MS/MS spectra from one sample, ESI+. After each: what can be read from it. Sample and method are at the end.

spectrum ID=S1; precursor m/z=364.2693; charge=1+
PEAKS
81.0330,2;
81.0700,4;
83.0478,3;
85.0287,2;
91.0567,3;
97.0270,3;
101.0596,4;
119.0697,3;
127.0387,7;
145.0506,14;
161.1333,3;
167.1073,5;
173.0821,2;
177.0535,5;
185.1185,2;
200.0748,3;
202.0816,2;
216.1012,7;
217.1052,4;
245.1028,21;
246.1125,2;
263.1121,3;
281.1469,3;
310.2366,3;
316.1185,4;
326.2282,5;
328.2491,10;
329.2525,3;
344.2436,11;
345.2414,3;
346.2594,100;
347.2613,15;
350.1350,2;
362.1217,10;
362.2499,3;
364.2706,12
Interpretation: Ion C18H38NO6+, likely [M+H]+ of C18H37NO6; structure open. Eluted at 98 s.
Peak formulas, by exact mass: m/z 101.0596 C5H9O2+ | m/z 127.0387 C6H7O3+ | m/z 167.1073 C10H15O2+ | m/z 346.2594 C18H36NO5+ | m/z 364.2706 C18H38NO6+ precursor
Structure candidates for C18H37NO6 [M+H]+, most likely first: 0.11 OCCCC(O)CCCCCCCCC(O)C1NC(CO)C(O)C1O | 0.04 OCCCC(O)C(O)CCCCCCCCC1NC(CO)C(O)C1O | 0.04 OCCCCC(O)CCCCCCCC(O)C1NC(CO)C(O)C1O (in silico) | 0.81 not listed

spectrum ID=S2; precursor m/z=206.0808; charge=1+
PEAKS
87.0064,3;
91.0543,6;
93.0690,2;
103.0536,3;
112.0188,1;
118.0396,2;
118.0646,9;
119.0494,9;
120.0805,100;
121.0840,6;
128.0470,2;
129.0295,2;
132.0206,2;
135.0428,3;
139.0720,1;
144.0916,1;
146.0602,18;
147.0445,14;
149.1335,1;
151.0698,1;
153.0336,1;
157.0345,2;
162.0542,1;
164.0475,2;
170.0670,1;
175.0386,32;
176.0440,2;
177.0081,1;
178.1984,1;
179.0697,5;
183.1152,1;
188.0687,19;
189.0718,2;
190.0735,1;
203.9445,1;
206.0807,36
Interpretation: Ion formula C11H12NO3+; adduct and structure open. Possibly formed in the source. Eluted at 118 s.
Peak formulas, by exact mass: m/z 91.0543 C7H7+ | m/z 118.0646 C8H8N+ | m/z 119.0494 C8H7O+ | m/z 120.0805 C8H10N+ | m/z 146.0602 C9H8NO+ | m/z 147.0445 C9H7O2+ | m/z 175.0386 C10H7O3+ | m/z 179.0697 C10H11O3+ | m/z 206.0807 C11H12NO3+ precursor

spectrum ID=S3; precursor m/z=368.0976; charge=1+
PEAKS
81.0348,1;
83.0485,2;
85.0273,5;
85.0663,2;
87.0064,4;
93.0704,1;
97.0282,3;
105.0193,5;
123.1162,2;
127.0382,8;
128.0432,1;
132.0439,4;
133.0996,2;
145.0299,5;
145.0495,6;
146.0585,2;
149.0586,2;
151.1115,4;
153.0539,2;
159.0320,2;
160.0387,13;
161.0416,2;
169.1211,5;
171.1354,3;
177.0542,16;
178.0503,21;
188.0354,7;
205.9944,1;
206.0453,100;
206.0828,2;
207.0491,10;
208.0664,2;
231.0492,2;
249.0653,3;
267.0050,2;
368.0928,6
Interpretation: Ion C16H18NO9+, likely [M+H]+ of C16H17NO9; structure open. Eluted at 75 s.
Peak formulas, by exact mass: m/z 85.0273 C4H5O2+ | m/z 127.0382 C6H7O3+ | m/z 132.0439 C8H6NO+ | m/z 145.0495 C6H9O4+ | m/z 160.0387 C9H6NO2+ | m/z 177.0542 C10H9O3+ | m/z 178.0503 C9H8NO3+ | m/z 206.0453 C10H8NO4+ | m/z 368.0928 C16H18NO9+ precursor
Structure candidates for C16H17NO9 [M+H]+, most likely first: 0.15 Xanthurenate-8-O-glucoside, O=C(O)c1cc(O)c2cccc(OC3OC(CO)C(O)C(O)C3O)c2n1 | 0.85 not listed

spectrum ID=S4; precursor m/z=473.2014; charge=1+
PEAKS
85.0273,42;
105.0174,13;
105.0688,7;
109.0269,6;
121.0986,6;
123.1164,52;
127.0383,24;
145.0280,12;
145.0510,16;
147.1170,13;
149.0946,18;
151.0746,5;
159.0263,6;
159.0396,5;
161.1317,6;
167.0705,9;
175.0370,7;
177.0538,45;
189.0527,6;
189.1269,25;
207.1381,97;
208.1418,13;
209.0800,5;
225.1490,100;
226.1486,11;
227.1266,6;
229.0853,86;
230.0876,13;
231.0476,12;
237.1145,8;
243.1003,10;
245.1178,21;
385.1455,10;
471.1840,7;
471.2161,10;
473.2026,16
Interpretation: Ion C22H33O11+, likely [M+H]+ of C22H32O11; structure open. Eluted at 129 s.
Peak formulas, by exact mass: m/z 85.0273 C4H5O2+ | m/z 105.0174 C3H5O4+ | m/z 105.0688 C8H9+ | m/z 123.1164 C9H15+ | m/z 127.0383 C6H7O3+ | m/z 145.0280 C9H5O2+ | m/z 147.1170 C11H15+ | m/z 151.0746 C9H11O2+ | m/z 161.1317 C12H17+ | m/z 167.0705 C9H11O3+ | m/z 177.0538 C10H9O3+ | m/z 189.1269 C13H17O+ | m/z 207.1381 C13H19O2+ | m/z 209.0800 C11H13O4+ | m/z 225.1490 C13H21O3+ | m/z 227.1266 C12H19O4+ | m/z 229.0853 C14H13O3+ | m/z 243.1003 C15H15O3+ | m/z 473.2026 C22H33O11+ precursor

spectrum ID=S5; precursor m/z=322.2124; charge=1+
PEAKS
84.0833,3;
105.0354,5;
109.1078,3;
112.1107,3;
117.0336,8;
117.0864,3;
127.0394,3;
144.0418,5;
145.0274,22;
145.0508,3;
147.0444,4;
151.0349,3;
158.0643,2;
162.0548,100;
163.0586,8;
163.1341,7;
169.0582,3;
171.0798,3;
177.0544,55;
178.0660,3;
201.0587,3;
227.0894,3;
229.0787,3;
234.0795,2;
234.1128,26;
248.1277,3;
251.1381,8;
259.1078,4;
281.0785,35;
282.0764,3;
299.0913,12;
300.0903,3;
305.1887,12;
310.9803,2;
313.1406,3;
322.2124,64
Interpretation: Ion C17H28N3O3+, likely [M+H]+ of C17H27N3O3; structure open. Eluted at 75 s.
Peak formulas, by exact mass: m/z 117.0336 C8H5O+ | m/z 145.0274 C9H5O2+ | m/z 147.0444 C9H7O2+ | m/z 162.0548 C9H8NO2+ | m/z 177.0544 C10H9O3+ | m/z 234.1128 C13H16NO3+ | m/z 251.1381 C13H19N2O3+ | m/z 322.2124 C17H28N3O3+ precursor
Structure candidates for C17H27N3O3 [M+H]+, most likely first: 0.30 COc1cc(C=CC(=O)NCCCCNCCCN)ccc1O | 0.06 COc1cc(C=CC(=O)NCCCNCCCCN)ccc1O (in silico) | 0.64 not listed

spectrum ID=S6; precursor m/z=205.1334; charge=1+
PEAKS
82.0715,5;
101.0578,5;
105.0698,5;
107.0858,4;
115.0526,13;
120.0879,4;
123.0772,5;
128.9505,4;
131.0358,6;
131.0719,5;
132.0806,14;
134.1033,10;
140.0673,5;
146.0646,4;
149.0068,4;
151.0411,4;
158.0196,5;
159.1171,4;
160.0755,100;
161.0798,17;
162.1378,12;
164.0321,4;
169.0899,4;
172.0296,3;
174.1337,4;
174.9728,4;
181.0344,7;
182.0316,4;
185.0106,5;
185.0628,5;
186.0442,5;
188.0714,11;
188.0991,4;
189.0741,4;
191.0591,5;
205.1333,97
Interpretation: Ion C12H17N2O+, likely [M+H]+ of C12H16N2O; structure open. Class: Indoles and derivatives. Eluted at 56 s.
Peak formulas, by exact mass: m/z 105.0698 C8H9+ | m/z 132.0806 C9H10N+ | m/z 160.0755 C10H10NO+ | m/z 205.1333 C12H17N2O+ precursor

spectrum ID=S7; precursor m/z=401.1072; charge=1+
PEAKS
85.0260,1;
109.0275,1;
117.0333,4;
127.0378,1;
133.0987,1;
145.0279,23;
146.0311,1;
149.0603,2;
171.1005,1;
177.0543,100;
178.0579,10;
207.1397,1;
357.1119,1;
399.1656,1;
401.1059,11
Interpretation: Ion C17H21O11+, likely [M+H]+ of C17H20O11; structure open. Eluted at 108 s.
Peak formulas, by exact mass: m/z 145.0279 C9H5O2+ | m/z 177.0543 C10H9O3+ | m/z 401.1059 C17H21O11+ precursor

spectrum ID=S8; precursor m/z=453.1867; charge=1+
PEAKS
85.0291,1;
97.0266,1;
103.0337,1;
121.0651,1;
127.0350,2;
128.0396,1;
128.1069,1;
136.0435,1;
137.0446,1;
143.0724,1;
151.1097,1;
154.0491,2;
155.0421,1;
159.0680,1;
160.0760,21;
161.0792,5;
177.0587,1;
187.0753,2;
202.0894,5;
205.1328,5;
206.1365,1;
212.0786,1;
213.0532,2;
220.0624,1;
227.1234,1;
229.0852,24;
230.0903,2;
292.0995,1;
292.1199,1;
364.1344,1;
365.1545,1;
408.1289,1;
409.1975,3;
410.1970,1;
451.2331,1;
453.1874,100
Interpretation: Ion C21H29N2O9+, likely [M+H]+ of C21H28N2O9; structure open. Eluted at 79 s.
Peak formulas, by exact mass: m/z 85.0291 C4H5O2+ | m/z 121.0651 C8H9O+ | m/z 154.0491 C7H8NO3+ | m/z 160.0760 C10H10NO+ | m/z 187.0753 C12H11O2+ | m/z 205.1328 C12H17N2O+ | m/z 229.0852 C14H13O3+ | m/z 365.1545 C14H25N2O9+ | m/z 408.1289 C19H22NO9+ | m/z 409.1975 C20H29N2O7+ | m/z 453.1874 C21H29N2O9+ precursor
Structure candidates for C21H28N2O9 [M+H]+, most likely first: 0.12 CN(C)CCc1c[nH]c2ccc(OC3OC(COC(=O)CC(=O)O)C(O)C(O)C3O)cc12 (in silico) | 0.06 CN(C)CCc1c[nH]c2cccc(OC3OC(COC(=O)CC(=O)O)C(O)C(O)C3O)c12 (in silico) | 0.82 not listed

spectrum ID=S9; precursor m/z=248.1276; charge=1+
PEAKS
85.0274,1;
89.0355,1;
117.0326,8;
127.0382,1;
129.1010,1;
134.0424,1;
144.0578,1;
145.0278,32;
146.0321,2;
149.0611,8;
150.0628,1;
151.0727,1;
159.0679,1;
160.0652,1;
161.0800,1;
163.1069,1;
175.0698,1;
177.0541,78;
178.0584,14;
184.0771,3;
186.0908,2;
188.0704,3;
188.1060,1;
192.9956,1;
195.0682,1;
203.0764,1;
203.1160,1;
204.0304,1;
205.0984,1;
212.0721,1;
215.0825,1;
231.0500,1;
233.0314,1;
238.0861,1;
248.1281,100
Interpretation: Ion formula C14H18NO3+; adduct and structure open. Class: Cinnamic acids and derivatives. Eluted at 88 s.
Peak formulas, by exact mass: m/z 117.0326 C8H5O+ | m/z 145.0278 C9H5O2+ | m/z 177.0541 C10H9O3+ | m/z 248.1281 C14H18NO3+ precursor

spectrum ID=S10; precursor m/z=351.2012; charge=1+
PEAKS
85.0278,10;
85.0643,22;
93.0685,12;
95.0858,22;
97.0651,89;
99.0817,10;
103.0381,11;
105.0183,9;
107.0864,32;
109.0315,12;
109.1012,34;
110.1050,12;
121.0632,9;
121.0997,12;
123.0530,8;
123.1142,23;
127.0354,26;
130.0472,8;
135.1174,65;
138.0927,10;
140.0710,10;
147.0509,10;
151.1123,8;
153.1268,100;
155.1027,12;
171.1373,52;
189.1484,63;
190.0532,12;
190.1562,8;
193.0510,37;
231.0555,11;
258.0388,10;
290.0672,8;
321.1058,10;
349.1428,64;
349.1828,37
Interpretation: Ion formula C16H31O8+; adduct and structure open. Eluted at 96 s.
Peak formulas, by exact mass: m/z 85.0278 C4H5O2+ | m/z 85.0643 C5H9O+ | m/z 95.0858 C7H11+ | m/z 97.0651 C6H9O+ | m/z 103.0381 C4H7O3+ | m/z 105.0183 C3H5O4+ | m/z 109.1012 C8H13+ | m/z 135.1174 C10H15+ | m/z 151.1123 C10H15O+ | m/z 153.1268 C10H17O+ | m/z 171.1373 C10H19O2+ | m/z 189.1484 C10H21O3+

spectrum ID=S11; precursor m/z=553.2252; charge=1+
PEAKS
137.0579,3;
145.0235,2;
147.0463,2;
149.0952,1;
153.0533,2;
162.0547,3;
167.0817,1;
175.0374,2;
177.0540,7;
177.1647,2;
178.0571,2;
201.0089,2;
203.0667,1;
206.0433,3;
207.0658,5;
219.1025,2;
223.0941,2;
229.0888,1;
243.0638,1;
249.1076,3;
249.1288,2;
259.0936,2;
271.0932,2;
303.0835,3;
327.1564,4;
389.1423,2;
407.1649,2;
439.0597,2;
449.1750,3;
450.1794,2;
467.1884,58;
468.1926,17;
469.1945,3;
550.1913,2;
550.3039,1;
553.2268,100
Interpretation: Ion formula C25H38NaO12+; adduct and structure open. Eluted at 144 s.
Peak formulas, by exact mass: m/z 137.0579 C6H10NaO2+ | m/z 177.0540 C10H9O3+ | m/z 207.0658 C11H11O4+ | m/z 303.0835 C14H16NaO6+ | m/z 327.1564 C18H24NaO4+ | m/z 467.1884 C21H32NaO10+ | m/z 553.2268 C25H38NaO12+ precursor

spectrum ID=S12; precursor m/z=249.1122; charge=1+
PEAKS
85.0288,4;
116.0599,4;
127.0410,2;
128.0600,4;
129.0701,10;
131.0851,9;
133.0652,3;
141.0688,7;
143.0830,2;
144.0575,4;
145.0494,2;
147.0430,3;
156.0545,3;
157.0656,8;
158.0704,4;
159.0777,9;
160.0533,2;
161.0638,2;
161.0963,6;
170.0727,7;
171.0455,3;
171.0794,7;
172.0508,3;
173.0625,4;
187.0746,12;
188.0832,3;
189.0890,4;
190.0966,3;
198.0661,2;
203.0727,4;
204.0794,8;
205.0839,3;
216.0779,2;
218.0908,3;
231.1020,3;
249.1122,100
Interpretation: Ion formula C14H17O4+; adduct and structure open. Eluted at 127 s.
Peak formulas, by exact mass: m/z 85.0288 C4H5O2+ | m/z 129.0701 C10H9+ | m/z 131.0851 C10H11+ | m/z 133.0652 C9H9O+ | m/z 141.0688 C11H9+ | m/z 144.0575 C10H8O+• | m/z 145.0494 C6H9O4+ | m/z 147.0430 C9H7O2+ | m/z 161.0963 C11H13O+ | m/z 170.0727 C12H10O+• | m/z 171.0794 C12H11O+ | m/z 172.0508 C11H8O2+• | m/z 187.0746 C12H11O2+ | m/z 188.0832 C12H12O2+• | m/z 216.0779 C13H12O3+• | m/z 231.1020 C14H15O3+ | m/z 249.1122 C14H17O4+ precursor

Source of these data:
Organism: Citrus sinensis
MS platform: maXis 4G
Preparation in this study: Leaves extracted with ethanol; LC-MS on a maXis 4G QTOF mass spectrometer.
Extract: ethanol
Method: maXis 4G LC-MS
Material: leaf
Title: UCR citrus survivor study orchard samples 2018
